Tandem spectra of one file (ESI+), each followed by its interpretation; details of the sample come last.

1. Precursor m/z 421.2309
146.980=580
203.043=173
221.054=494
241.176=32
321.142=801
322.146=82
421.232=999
The ion is C18H39NaO7P+. Estimated probability 1.00. Eluted at 6.6 min.
Fragment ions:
- m/z 146.980 C2H5NaO4P+
- m/z 203.043 C6H13NaO4P+
- m/z 221.054 C6H15NaO5P+
- m/z 241.176 C12H26NaO3+
- m/z 321.142 C12H27NaO6P+
- m/z 421.232 C18H39NaO7P+ (precursor)

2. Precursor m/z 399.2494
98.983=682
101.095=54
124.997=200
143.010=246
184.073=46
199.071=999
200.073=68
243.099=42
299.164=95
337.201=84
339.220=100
C18H39O7P, [M+H]+: Tri(butoxyethyl)phosphate or an isomer (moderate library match). CCCCOCCOP(=O)(OCCOCCCC)OCCOCCCC. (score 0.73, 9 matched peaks). Eluted at 6.6 min.
Fragment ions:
- m/z 143.010 C2H8O5P+
- m/z 199.071 C6H16O5P+
- m/z 243.099 C8H20O6P+

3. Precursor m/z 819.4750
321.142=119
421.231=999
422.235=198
The ion is C36H78NaO14P2+. Likely class: Organic phosphoric acids and derivatives. Estimated probability 0.99. Eluted at 6.7 min.

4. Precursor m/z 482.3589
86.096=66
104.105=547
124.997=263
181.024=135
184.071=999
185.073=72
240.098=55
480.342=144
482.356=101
Level 3: C24H52NO6P | [M+H]+ | LPC O-16:0 or isomer. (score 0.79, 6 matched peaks). Eluted at 6.8 min.
Fragment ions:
- m/z 104.105 C5H14NO+
- m/z 181.024 C5H10O5P+
- m/z 184.071 C5H15NO4P+
- m/z 240.098 C8H19NO5P+
- m/z 482.356 C24H53NO6P+ (precursor)

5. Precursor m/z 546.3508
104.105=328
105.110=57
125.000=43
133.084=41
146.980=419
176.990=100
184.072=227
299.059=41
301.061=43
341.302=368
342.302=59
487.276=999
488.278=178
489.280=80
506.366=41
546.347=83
Tentative: LPC 18:0 (C26H54NO7P, [M+Na]+). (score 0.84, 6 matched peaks). Eluted at 7.3 min.
Fragment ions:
- m/z 104.105 C5H14NO+
- m/z 146.980 C2H5NaO4P+
- m/z 176.990 C3H7NaO5P+
- m/z 341.302 C21H41O3+
- m/z 487.276 C23H45NaO7P+ (loss of C3H9N)
- m/z 546.347 C26H54NNaO7P+ (precursor)

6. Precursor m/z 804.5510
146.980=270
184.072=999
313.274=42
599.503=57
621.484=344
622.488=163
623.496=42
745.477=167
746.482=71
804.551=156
Lipid PC 38:7 (C46H78NO8P, [M+H]+); chains and positions are not fixed. Estimated probability 0.94. Eluted at 8.8 min.
Fragment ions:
- m/z 184.072 C5H15NO4P+
- m/z 745.477 C43H70O8P+ (loss of C3H9N)
- m/z 804.551 C46H79NO8P+ (precursor)

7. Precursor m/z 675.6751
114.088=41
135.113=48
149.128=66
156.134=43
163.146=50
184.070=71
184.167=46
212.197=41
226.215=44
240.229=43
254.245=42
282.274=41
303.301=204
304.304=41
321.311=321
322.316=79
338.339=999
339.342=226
The ion is C44H87N2O2+. Likely class: Fatty Acyls. Estimated probability 1.00. Eluted at 9.1 min.
Fragment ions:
- m/z 163.146 C12H19+
- m/z 184.167 C11H22NO+
- m/z 226.215 C14H28NO+
- m/z 240.229 C15H30NO+
- m/z 254.245 C16H32NO+
- m/z 303.301 C22H39+
- m/z 321.311 C22H41O+
- m/z 338.339 C22H44NO+

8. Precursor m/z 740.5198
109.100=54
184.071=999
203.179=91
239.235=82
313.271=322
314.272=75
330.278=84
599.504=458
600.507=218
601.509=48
The ion is C41H75NO8P+. Likely class: Glycerophospholipids. Estimated probability 1.00. Eluted at 9.2 min.
Fragment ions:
- m/z 109.100 C8H13+
- m/z 184.071 C5H15NO4P+
- m/z 203.179 C15H23+
- m/z 239.235 C16H31O+
- m/z 313.271 C19H37O3+
- m/z 330.278 C22H36NO+

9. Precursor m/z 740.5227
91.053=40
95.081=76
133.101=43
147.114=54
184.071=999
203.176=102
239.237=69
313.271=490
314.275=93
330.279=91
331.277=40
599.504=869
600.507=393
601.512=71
The ion is C41H75NO8P+. Estimated probability 1.00. Eluted at 9.2 min.
Fragment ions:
- m/z 91.053 C7H7+
- m/z 133.101 C10H13+
- m/z 184.071 C5H15NO4P+
- m/z 313.271 C19H37O3+
- m/z 330.279 C22H36NO+

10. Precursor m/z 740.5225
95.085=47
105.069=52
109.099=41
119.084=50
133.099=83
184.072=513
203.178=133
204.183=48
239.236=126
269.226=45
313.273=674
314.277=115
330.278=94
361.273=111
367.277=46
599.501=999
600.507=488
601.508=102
The ion is C41H75NO8P+. Estimated probability 1.00. Eluted at 9.3 min.
Fragment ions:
- m/z 95.085 C7H11+
- m/z 105.069 C8H9+
- m/z 109.099 C8H13+
- m/z 119.084 C9H11+
- m/z 133.099 C10H13+
- m/z 184.072 C5H15NO4P+
- m/z 203.178 C15H23+
- m/z 239.236 C16H31O+
- m/z 313.273 C19H37O3+
- m/z 330.278 C22H36NO+
- m/z 599.501 C39H67O4+

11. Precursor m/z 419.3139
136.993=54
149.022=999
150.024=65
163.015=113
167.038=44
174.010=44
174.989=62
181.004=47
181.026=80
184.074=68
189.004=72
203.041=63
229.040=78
The ion is C26H43O4+. Estimated probability 0.91. Eluted at 9.3 min.
Fragment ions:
- m/z 149.022 C8H5O3+
Chance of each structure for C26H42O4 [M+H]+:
- Diisononyl phthalate, CC(C)CCCCCCOC(=O)c1ccccc1C(=O)OCCCCCCC(C)C, p=0.09
- Octyl decyl phthalate, CCCCCCCCCCOC(=O)c1ccccc1C(=O)OCCCCCCCC, p=0.06
- Dinonyl phthalate, CCCCCCCCCOC(=O)c1ccccc1C(=O)OCCCCCCCCC, p=0.05
- bis(2-ethylheptyl) benzene-1,2-dicarboxylate, CCCCCC(CC)COC(=O)c1ccccc1C(=O)OCC(CC)CCCCC, p=0.03
- not listed, p=0.77

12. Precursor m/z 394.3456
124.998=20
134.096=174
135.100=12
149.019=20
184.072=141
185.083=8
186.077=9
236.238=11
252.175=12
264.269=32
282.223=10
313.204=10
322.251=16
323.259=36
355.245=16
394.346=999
Unknown. Eluted at 9.7 min.

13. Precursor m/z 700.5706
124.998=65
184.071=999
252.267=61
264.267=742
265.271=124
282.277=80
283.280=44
[M+H]+ of HexCer 18:1;O2/16:0, C40H77NO8 (rule-based lipid annotation). Eluted at 9.7 min.
Fragment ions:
- m/z 252.267 C17H34N+
- m/z 264.267 C18H34N+
- m/z 282.277 C18H36NO+

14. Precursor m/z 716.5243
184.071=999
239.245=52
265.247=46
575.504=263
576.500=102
The ion is C39H75NO8P+. Likely class: Glycerophospholipids. Estimated probability 1.00. Eluted at 9.8 min.
Fragment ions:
- m/z 184.071 C5H15NO4P+

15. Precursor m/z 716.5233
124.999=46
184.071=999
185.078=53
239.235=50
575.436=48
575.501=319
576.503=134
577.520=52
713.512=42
The ion is C39H75NO8P+. Estimated probability 1.00. Eluted at 9.8 min.
Fragment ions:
- m/z 124.999 C2H6O4P+
- m/z 184.071 C5H15NO4P+
- m/z 239.235 C16H31O+
- m/z 575.436 C32H64O6P+
- m/z 575.501 C37H67O4+

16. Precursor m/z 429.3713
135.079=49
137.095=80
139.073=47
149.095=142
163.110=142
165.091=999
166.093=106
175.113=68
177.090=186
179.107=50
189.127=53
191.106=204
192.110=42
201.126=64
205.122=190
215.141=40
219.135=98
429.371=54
The ion is C29H49O2+. Estimated probability 0.99. Eluted at 9.9 min.
Fragment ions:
- m/z 135.079 C9H11O+
- m/z 137.095 C9H13O+
- m/z 139.073 C8H11O2+
- m/z 149.095 C10H13O+
- m/z 163.110 C11H15O+
- m/z 165.091 C10H13O2+
- m/z 177.090 C11H13O2+
- m/z 189.127 C13H17O+
- m/z 191.106 C12H15O2+
- m/z 201.126 C14H17O+
- m/z 205.122 C13H17O2+
- m/z 215.141 C15H19O+
- m/z 219.135 C14H19O2+
- m/z 429.371 C29H49O2+ (precursor)
Chance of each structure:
- Cc1c(C)c2c(c(C)c1O)C=CC(C)(CCCC(C)CCCC(C)CCCC(C)C)O2 as [M+H]+, p=0.12
- Tocopherylquinone, CC1=C(C)C(=O)C(CCC(C)(O)CCCC(C)CCCC(C)CCCC(C)C)=C(C)C1=O as [M+H-H2O]+, p=0.09
- Cc1c(C)c2c(c(C)c1O)CCC(C)(CCCC(C)CCCC(C)CCCC(C)(C)O)O2 as [M+H-H2O]+, p=0.04
- 13-hydroxy-alpha-tocopherol, Cc1c(C)c2c(c(C)c1O)CCC(C)(CCCC(C)CCCC(C)CCCC(C)CO)O2 as [M+H-H2O]+, p=0.03
- not listed, p=0.72

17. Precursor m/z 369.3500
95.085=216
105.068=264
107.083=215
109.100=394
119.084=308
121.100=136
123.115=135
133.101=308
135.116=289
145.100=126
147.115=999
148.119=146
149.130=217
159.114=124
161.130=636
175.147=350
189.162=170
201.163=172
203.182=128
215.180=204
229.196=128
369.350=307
The ion is C27H45+. Likely class: Steroids and steroid derivatives. Estimated probability 1.00. Eluted at 10.3 min.
Fragment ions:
- m/z 95.085 C7H11+
- m/z 105.068 C8H9+
- m/z 109.100 C8H13+
- m/z 119.084 C9H11+
- m/z 121.100 C9H13+
- m/z 133.101 C10H13+
- m/z 135.116 C10H15+
- m/z 145.100 C11H13+
- m/z 147.115 C11H15+
- m/z 149.130 C11H17+
- m/z 161.130 C12H17+
- m/z 175.147 C13H19+
- m/z 189.162 C14H21+
- m/z 201.163 C15H21+
- m/z 369.350 C27H45+ (precursor)

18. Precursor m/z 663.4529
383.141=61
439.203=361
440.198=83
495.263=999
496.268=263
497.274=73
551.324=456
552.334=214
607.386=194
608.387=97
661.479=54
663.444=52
C42H63O4P, seen as [M+H]+. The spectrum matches Tris(2,4-di-tert-butylphenyl)phosphate, CC(C)(C)c1ccc(OP(=O)(Oc2ccc(C(C)(C)C)cc2C(C)(C)C)Oc2ccc(C(C)(C)C)cc2C(C)(C)C)c(C(C)(C)C)c1 (MSI level 2). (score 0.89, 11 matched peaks). Eluted at 10.7 min.
Fragment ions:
- m/z 439.203 C26H32O4P+
- m/z 495.263 C30H40O4P+
- m/z 497.274 C30H42O4P+
- m/z 552.334 C34H49O4P+•
- m/z 663.444 C42H64O4P+ (precursor)

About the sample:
Organism: Homo sapiens
Instrument: maXis
Material: plasma
Study: S aureus infection biomarkers
